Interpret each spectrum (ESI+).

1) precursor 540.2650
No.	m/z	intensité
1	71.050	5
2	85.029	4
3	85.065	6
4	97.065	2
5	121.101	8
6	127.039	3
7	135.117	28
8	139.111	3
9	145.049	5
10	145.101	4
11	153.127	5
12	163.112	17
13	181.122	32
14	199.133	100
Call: Likely formula C23H38O13 ([M+NH4]+, ion C23H42NO13+). Confidence 0.99. tR 4.0 min.
Annotated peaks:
71.050 C4H7O+
85.029 C4H5O2+
85.065 C5H9O+
121.101 C9H13+
135.117 C10H15+
145.049 C6H9O4+
153.127 C10H17O+
163.112 C11H15O+
181.122 C11H17O2+
199.133 C11H19O3+

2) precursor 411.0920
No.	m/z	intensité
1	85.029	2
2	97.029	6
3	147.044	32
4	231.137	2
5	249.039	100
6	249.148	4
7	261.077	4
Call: Likely formula C18H18O11 ([M+H]+, ion C18H19O11+). Confidence 0.81. tR 4.0 min.
Annotated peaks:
97.029 C5H5O2+
147.044 C9H7O2+
249.039 C12H9O6+
261.077 C14H13O5+
Possible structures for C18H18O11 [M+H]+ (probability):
Cc1cc2oc3cc(O)c(O)c(OC4OC(CO)C(O)C(O)C4O)c3c2c(=O)o1 16%
O=C(O)c1cc(O)c(=O)c2c(O)cc(OC3OC(CO)C(O)C(O)C3O)cc2c1 5%
not listed 79%

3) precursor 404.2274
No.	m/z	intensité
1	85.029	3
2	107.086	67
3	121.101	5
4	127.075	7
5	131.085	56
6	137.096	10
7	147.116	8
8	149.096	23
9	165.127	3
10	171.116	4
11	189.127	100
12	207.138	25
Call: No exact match. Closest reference: a known compound, CC(=O)CCC1=C(C)C(OC2OC(CO)C(O)C(O)C2O)C(O)CC1(C)C ([M+NH4]+ 406.2435), shifted by -2.0157 (-H2). (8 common, 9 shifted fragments) Ion C19H34NO8+, neutral C19H30O8. The scaffold is a hypothesis. tR 4.1 min.
Annotated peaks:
85.029 C4H5O2+
107.086 C8H11+
121.101 C9H13+
131.085 C10H11+
147.116 C11H15+
149.096 C10H13O+
171.116 C13H15+
189.127 C13H17O+
207.138 C13H19O2+

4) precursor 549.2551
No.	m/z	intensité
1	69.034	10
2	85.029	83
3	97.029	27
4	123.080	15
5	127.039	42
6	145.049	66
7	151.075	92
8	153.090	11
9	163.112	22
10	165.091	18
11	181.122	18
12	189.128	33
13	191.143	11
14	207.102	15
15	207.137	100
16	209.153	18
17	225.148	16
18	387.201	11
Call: The ion is C25H41O13+. Confidence 1.00. tR 4.1 min.
Annotated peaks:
69.034 C4H5O+
85.029 C4H5O2+
97.029 C5H5O2+
123.080 C8H11O+
127.039 C6H7O3+
145.049 C6H9O4+
151.075 C9H11O2+
153.090 C9H13O2+
163.112 C11H15O+
165.091 C10H13O2+
181.122 C11H17O2+
189.128 C13H17O+
191.143 C13H19O+
207.102 C12H15O3+
207.137 C13H19O2+
209.153 C13H21O2+
225.148 C13H21O3+
387.201 C19H31O8+

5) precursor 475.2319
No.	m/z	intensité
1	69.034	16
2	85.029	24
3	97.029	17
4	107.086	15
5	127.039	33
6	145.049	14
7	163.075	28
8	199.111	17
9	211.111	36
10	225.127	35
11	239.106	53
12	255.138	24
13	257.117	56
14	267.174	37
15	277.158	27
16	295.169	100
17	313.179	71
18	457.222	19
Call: Best ion formula, uncertain: C26H35O8+. Confidence 0.76. tR 4.2 min.
Annotated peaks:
69.034 C4H5O+
85.029 C4H5O2+
97.029 C5H5O2+
107.086 C8H11+
127.039 C6H7O3+
145.049 C6H9O4+
163.075 C10H11O2+
199.111 C14H15O+
211.111 C15H15O+
225.127 C16H17O+
239.106 C16H15O2+
255.138 C17H19O2+
257.117 C16H17O3+
267.174 C19H23O+
277.158 C20H21O+
295.169 C20H23O2+
313.179 C20H25O3+
457.222 C26H33O7+

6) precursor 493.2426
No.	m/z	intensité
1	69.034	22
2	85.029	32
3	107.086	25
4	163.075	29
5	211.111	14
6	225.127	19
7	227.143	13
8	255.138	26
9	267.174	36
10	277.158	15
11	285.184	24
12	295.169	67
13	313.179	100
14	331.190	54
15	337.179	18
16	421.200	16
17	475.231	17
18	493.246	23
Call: The ion is C26H37O9+. Confidence 0.98. tR 4.2 min.
Annotated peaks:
69.034 C4H5O+
85.029 C4H5O2+
107.086 C8H11+
163.075 C10H11O2+
211.111 C15H15O+
225.127 C16H17O+
227.143 C16H19O+
255.138 C17H19O2+
267.174 C19H23O+
295.169 C20H23O2+
313.179 C20H25O3+
331.190 C20H27O4+
421.200 C26H29O5+
475.231 C26H35O8+
493.246 precursor

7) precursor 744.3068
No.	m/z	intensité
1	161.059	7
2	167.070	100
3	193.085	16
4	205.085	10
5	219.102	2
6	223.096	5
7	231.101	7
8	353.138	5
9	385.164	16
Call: Likely formula C34H46O17 ([M+NH4]+, ion C34H50NO17+). Confidence 0.99. tR 4.2 min.
Annotated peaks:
161.059 C10H9O2+
167.070 C9H11O3+
193.085 C11H13O3+
205.085 C12H13O3+
223.096 C12H15O4+
231.101 C14H15O3+
353.138 C21H21O5+
385.164 C22H25O6+
Possible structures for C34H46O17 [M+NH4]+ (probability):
COc1cc(C=CCc2c(C=CCO)cc(OC)c(OC3OC(CO)C(O)C(O)C3O)c2OC)cc(OC)c1OC1OC(CO)C(O)C(O)C1O 10%
COc1cc(C=CCc2c(C=CCOC3OC(CO)C(O)C(O)C3O)cc(OC)c(OC3OC(CO)C(O)C(O)C3O)c2OC)cc(OC)c1O (in silico) 4%
not listed 86%

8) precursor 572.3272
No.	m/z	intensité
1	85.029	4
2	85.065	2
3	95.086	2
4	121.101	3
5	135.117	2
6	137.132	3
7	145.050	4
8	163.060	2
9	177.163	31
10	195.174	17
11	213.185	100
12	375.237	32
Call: Likely formula C25H46O13 ([M+NH4]+, ion C25H50NO13+). Confidence 0.99. tR 4.2 min.
Annotated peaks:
145.050 C6H9O4+
177.163 C13H21+
195.174 C13H23O+
213.185 C13H25O2+
375.237 C19H35O7+

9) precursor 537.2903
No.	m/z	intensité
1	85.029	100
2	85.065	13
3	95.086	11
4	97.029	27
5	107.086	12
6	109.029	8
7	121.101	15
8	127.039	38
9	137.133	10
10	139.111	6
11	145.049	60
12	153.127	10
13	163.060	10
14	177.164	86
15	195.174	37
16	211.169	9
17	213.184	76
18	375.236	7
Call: The ion is C25H45O12+. Confidence 0.99. tR 4.2 min.
Annotated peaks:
85.029 C4H5O2+
85.065 C5H9O+
95.086 C7H11+
97.029 C5H5O2+
107.086 C8H11+
109.029 C6H5O2+
121.101 C9H13+
127.039 C6H7O3+
137.133 C10H17+
139.111 C9H15O+
145.049 C6H9O4+
153.127 C10H17O+
163.060 C6H11O5+
177.164 C13H21+
195.174 C13H23O+
211.169 C13H23O2+
213.184 C13H25O2+

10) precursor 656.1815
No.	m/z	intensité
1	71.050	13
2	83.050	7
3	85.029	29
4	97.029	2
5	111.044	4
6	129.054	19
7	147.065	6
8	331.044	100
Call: The ion is C28H34NO17+. Confidence 1.00. tR 4.3 min.
Annotated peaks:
71.050 C4H7O+
83.050 C5H7O+
85.029 C4H5O2+
129.054 C6H9O3+
147.065 C6H11O4+
331.044 C16H11O8+

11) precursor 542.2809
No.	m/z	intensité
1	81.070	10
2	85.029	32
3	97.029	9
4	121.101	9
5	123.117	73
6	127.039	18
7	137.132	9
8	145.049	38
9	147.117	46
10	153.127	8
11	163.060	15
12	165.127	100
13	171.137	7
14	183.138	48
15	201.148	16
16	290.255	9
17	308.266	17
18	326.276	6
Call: Likely formula C23H40O13 ([M+NH4]+, ion C23H44NO13+). Confidence 0.96. tR 4.4 min.
Annotated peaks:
81.070 C6H9+
85.029 C4H5O2+
97.029 C5H5O2+
121.101 C9H13+
123.117 C9H15+
127.039 C6H7O3+
137.132 C10H17+
145.049 C6H9O4+
147.117 C11H15+
153.127 C10H17O+
163.060 C6H11O5+
165.127 C11H17O+
171.137 C10H19O2+
183.138 C11H19O2+
201.148 C11H21O3+

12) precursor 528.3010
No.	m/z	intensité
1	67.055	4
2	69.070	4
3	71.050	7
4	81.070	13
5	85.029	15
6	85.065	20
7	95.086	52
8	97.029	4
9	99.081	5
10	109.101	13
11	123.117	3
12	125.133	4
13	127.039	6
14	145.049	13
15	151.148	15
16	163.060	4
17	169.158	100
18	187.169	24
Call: Likely formula C23H42O12 ([M+NH4]+, ion C23H46NO12+). Confidence 0.99. tR 4.4 min.
Annotated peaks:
71.050 C4H7O+
81.070 C6H9+
85.029 C4H5O2+
85.065 C5H9O+
95.086 C7H11+
99.081 C6H11O+
109.101 C8H13+
127.039 C6H7O3+
145.049 C6H9O4+
151.148 C11H19+
163.060 C6H11O5+
169.158 C11H21O+
187.169 C11H23O2+

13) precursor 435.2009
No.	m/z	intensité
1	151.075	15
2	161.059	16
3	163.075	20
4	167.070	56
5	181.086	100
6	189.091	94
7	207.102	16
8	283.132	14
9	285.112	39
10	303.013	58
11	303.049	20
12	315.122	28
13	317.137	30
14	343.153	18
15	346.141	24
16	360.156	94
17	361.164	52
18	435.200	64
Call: The ion is C23H31O8+. Confidence 0.99. tR 4.4 min.
Annotated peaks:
151.075 C9H11O2+
161.059 C10H9O2+
163.075 C10H11O2+
167.070 C9H11O3+
181.086 C10H13O3+
189.091 C12H13O2+
207.102 C12H15O3+
283.132 C18H19O3+
285.112 C17H17O4+
315.122 C18H19O5+
317.137 C18H21O5+
343.153 C20H23O5+
346.141 C19H22O6+•
360.156 C20H24O6+•
361.164 C20H25O6+
435.200 precursor

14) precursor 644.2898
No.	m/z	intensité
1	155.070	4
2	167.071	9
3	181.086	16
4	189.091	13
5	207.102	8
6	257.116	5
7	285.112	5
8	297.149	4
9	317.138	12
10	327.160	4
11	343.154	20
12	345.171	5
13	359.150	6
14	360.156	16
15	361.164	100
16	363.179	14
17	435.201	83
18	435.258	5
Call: Likely formula C30H42O14 ([M+NH4]+, ion C30H46NO14+). Confidence 0.97. tR 4.4 min.
Annotated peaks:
155.070 C8H11O3+
167.071 C9H11O3+
181.086 C10H13O3+
189.091 C12H13O2+
207.102 C12H15O3+
285.112 C17H17O4+
317.138 C18H21O5+
327.160 C20H23O4+
343.154 C20H23O5+
359.150 C20H23O6+
360.156 C20H24O6+•
361.164 C20H25O6+
363.179 C20H27O6+
435.201 C23H31O8+
435.258 C21H39O9+
Possible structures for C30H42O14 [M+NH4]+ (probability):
COc1cc(C2Oc3c(OC)cc(CCCO)cc3C2COC2OC(CO)C(O)C(O)C2O)cc(OC)c1OC(CO)CO 34%
not listed 66%

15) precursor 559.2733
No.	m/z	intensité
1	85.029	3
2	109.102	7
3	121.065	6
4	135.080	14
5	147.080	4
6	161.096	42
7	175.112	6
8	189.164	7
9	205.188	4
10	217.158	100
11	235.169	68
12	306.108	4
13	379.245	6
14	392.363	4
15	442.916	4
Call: Likely formula C27H42O12 ([M+H]+, ion C27H43O12+). Likely class: Prenol lipids. Confidence 0.90. tR 4.5 min.
Annotated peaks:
109.102 C8H13+
121.065 C8H9O+
135.080 C9H11O+
147.080 C10H11O+
161.096 C11H13O+
175.112 C12H15O+
189.164 C14H21+
217.158 C15H21O+
235.169 C15H23O2+

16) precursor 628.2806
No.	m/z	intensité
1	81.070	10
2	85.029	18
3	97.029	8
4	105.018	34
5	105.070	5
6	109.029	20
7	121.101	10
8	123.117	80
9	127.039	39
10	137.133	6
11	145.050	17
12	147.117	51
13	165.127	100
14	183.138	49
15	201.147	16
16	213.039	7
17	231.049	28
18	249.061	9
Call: The ion is C26H46NO16+. Confidence 0.99. tR 4.5 min.
Annotated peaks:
81.070 C6H9+
85.029 C4H5O2+
97.029 C5H5O2+
105.018 C3H5O4+
105.070 C8H9+
109.029 C6H5O2+
121.101 C9H13+
123.117 C9H15+
127.039 C6H7O3+
137.133 C10H17+
145.050 C6H9O4+
147.117 C11H15+
165.127 C11H17O+
183.138 C11H19O2+
213.039 C9H9O6+
231.049 C9H11O7+
249.061 C9H13O8+

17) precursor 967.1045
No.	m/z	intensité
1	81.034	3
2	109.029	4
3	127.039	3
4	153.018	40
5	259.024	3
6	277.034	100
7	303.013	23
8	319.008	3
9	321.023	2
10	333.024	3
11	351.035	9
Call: The ion is C42H31O27+. Confidence 0.95. tR 4.5 min.
Annotated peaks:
153.018 C7H5O4+
277.034 C13H9O7+
351.035 C15H11O10+

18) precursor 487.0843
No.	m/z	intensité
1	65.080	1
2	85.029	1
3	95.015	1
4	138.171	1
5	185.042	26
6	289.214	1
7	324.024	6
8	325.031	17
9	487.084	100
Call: The ion is C21H20NaO12+. Possibly formed in the source. Confidence 1.00. tR 4.5 min.
Annotated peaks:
185.042 C6H10NaO5+
324.024 C15H9NaO7+•
325.031 C15H10NaO7+
487.084 precursor

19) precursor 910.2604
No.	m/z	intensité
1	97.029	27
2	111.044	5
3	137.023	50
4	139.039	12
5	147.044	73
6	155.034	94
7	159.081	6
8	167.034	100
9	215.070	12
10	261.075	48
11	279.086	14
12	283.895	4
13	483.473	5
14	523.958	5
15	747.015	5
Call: Likely formula C40H44O23 ([M+NH4]+, ion C40H48NO23+). Confidence 0.99. tR 4.5 min.
Annotated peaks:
97.029 C5H5O2+
111.044 C6H7O2+
137.023 C7H5O3+
139.039 C7H7O3+
147.044 C9H7O2+
155.034 C7H7O4+
159.081 C11H11O+
167.034 C8H7O4+
215.070 C13H11O3+
261.075 C14H13O5+
279.086 C14H15O6+

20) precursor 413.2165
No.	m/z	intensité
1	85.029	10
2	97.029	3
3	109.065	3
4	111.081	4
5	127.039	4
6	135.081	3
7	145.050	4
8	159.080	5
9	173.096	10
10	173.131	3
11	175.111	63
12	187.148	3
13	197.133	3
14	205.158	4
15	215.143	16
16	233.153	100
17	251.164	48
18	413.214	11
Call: Likely formula C21H32O8 ([M+H]+, ion C21H33O8+). Likely class: Prenol lipids. Confidence 0.83. tR 4.6 min.
Annotated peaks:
85.029 C4H5O2+
111.081 C7H11O+
145.050 C6H9O4+
159.080 C11H11O+
173.096 C12H13O+
175.111 C12H15O+
215.143 C15H19O+
233.153 C15H21O2+
251.164 C15H23O3+
413.214 precursor

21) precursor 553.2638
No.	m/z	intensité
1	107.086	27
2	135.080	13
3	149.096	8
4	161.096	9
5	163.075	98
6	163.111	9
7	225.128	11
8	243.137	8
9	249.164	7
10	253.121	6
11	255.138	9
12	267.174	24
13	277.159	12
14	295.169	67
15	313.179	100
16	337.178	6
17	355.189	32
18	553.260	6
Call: Likely formula C28H40O11 ([M+H]+, ion C28H41O11+). Confidence 0.97. tR 4.6 min.
Annotated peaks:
107.086 C8H11+
135.080 C9H11O+
149.096 C10H13O+
161.096 C11H13O+
163.075 C10H11O2+
163.111 C11H15O+
225.128 C16H17O+
243.137 C16H19O2+
249.164 C19H21+
255.138 C17H19O2+
267.174 C19H23O+
277.159 C20H21O+
295.169 C20H23O2+
313.179 C20H25O3+
355.189 C22H27O4+
553.260 precursor
Possible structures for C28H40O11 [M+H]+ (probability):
C=C1C(O)CC(OC(C)=O)C2(C)C(OC(C)=O)C(OC(C)=O)C3=C(C)C(O)CC3(C(C)(C)O)C(OC(C)=O)C12 15%
not listed 85%

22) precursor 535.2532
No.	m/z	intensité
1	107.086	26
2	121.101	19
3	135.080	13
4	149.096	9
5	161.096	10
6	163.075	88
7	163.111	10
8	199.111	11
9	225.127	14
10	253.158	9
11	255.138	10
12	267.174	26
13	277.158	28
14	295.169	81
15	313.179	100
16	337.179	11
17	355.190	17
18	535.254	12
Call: The ion is C28H39O10+. Confidence 1.00. tR 4.6 min.
Annotated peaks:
107.086 C8H11+
121.101 C9H13+
135.080 C9H11O+
149.096 C10H13O+
161.096 C11H13O+
163.075 C10H11O2+
163.111 C11H15O+
199.111 C14H15O+
225.127 C16H17O+
253.158 C18H21O+
255.138 C17H19O2+
267.174 C19H23O+
277.158 C20H21O+
295.169 C20H23O2+
313.179 C20H25O3+
337.179 C22H25O3+
355.190 C22H27O4+
535.254 precursor

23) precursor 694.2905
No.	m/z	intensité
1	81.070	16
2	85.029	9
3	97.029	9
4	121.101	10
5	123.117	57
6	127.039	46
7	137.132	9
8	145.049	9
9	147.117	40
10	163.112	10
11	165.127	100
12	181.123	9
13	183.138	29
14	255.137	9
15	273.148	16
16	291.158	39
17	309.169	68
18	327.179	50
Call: C30H48NO17+ fits the precursor and fragments; [M+NH4]+ of C30H44O17. Structure not assigned. tR 4.6 min.
Annotated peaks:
81.070 C6H9+
85.029 C4H5O2+
97.029 C5H5O2+
121.101 C9H13+
123.117 C9H15+
127.039 C6H7O3+
137.132 C10H17+
145.049 C6H9O4+
147.117 C11H15+
163.112 C11H15O+
165.127 C11H17O+
183.138 C11H19O2+
273.148 C17H21O3+
291.158 C17H23O4+
309.169 C17H25O5+
327.179 C17H27O6+

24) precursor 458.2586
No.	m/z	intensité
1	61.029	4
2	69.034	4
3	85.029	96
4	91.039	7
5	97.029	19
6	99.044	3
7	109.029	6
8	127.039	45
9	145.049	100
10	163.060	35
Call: Likely formula C19H36O11 ([M+NH4]+, ion C19H40NO11+). Confidence 0.98. tR 4.6 min.
Annotated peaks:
69.034 C4H5O+
85.029 C4H5O2+
91.039 C3H7O3+
97.029 C5H5O2+
109.029 C6H5O2+
127.039 C6H7O3+
145.049 C6H9O4+
163.060 C6H11O5+
Possible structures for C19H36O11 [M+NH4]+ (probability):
CCCCCCCOC1OC(CO)C(OC2OC(CO)C(O)C(O)C2O)C(O)C1O 30%
CCCCCCCOC1OC(COC2OC(CO)C(O)C(O)C2O)C(O)C(O)C1O (in silico) 6%
not listed 64%

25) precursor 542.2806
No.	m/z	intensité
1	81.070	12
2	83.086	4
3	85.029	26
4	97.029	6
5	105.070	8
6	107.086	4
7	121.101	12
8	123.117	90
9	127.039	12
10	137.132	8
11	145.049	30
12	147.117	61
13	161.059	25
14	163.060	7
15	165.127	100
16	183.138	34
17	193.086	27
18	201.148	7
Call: Likely formula C23H40O13 ([M+NH4]+, ion C23H44NO13+). Confidence 0.98. tR 4.7 min.
Annotated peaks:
81.070 C6H9+
83.086 C6H11+
85.029 C4H5O2+
97.029 C5H5O2+
105.070 C8H9+
121.101 C9H13+
123.117 C9H15+
127.039 C6H7O3+
137.132 C10H17+
145.049 C6H9O4+
147.117 C11H15+
161.059 C10H9O2+
163.060 C6H11O5+
165.127 C11H17O+
183.138 C11H19O2+
193.086 C11H13O3+
201.148 C11H21O3+

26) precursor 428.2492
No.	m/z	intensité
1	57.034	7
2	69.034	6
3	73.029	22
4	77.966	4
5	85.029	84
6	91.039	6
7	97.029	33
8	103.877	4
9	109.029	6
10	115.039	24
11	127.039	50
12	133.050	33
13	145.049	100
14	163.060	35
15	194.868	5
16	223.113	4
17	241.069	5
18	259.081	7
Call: Likely formula C18H34O10 ([M+NH4]+, ion C18H38NO10+). Likely class: Fatty Acyls. Confidence 0.98. tR 4.8 min.
Annotated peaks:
57.034 C3H5O+
69.034 C4H5O+
73.029 C3H5O2+
85.029 C4H5O2+
91.039 C3H7O3+
97.029 C5H5O2+
109.029 C6H5O2+
115.039 C5H7O3+
127.039 C6H7O3+
133.050 C5H9O4+
145.049 C6H9O4+
163.060 C6H11O5+

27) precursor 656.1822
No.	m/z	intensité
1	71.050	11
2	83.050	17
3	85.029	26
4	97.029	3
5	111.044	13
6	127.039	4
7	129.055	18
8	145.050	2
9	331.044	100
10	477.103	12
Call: Likely formula C28H30O17 ([M+NH4]+, ion C28H34NO17+). Confidence 0.99. tR 4.9 min.
Annotated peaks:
71.050 C4H7O+
83.050 C5H7O+
85.029 C4H5O2+
111.044 C6H7O2+
127.039 C6H7O3+
129.055 C6H9O3+
331.044 C16H11O8+
477.103 C22H21O12+

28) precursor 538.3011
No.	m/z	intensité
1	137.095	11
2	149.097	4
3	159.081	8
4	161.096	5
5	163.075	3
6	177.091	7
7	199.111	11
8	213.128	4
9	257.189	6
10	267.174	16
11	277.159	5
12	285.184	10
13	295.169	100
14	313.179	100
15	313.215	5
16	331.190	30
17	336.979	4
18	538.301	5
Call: Likely formula C28H40O9 ([M+NH4]+, ion C28H44NO9+). Likely class: Prenol lipids. Confidence 0.99. tR 4.9 min.
Annotated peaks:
137.095 C9H13O+
159.081 C11H11O+
161.096 C11H13O+
177.091 C11H13O2+
199.111 C14H15O+
213.128 C15H17O+
257.189 C18H25O+
267.174 C19H23O+
277.159 C20H21O+
285.184 C19H25O2+
295.169 C20H23O2+
313.179 C20H25O3+
313.215 C21H29O2+
331.190 C20H27O4+
538.301 precursor

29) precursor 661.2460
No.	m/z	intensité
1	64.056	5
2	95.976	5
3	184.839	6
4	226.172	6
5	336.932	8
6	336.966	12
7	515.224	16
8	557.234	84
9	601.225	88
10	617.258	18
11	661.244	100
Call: Likely formula C31H42O14 ([M+Na]+, ion C31H42NaO14+). Confidence 0.95. tR 4.9 min.
Annotated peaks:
336.966 C7H6NaO14+
515.224 C26H36NaO9+
557.234 C28H38NaO10+
601.225 C29H38NaO12+
617.258 C30H42NaO12+
661.244 precursor

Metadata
Organism or sample type: Euphorbia jansenvillensis
MS platform: Orbitrap Fusion
Run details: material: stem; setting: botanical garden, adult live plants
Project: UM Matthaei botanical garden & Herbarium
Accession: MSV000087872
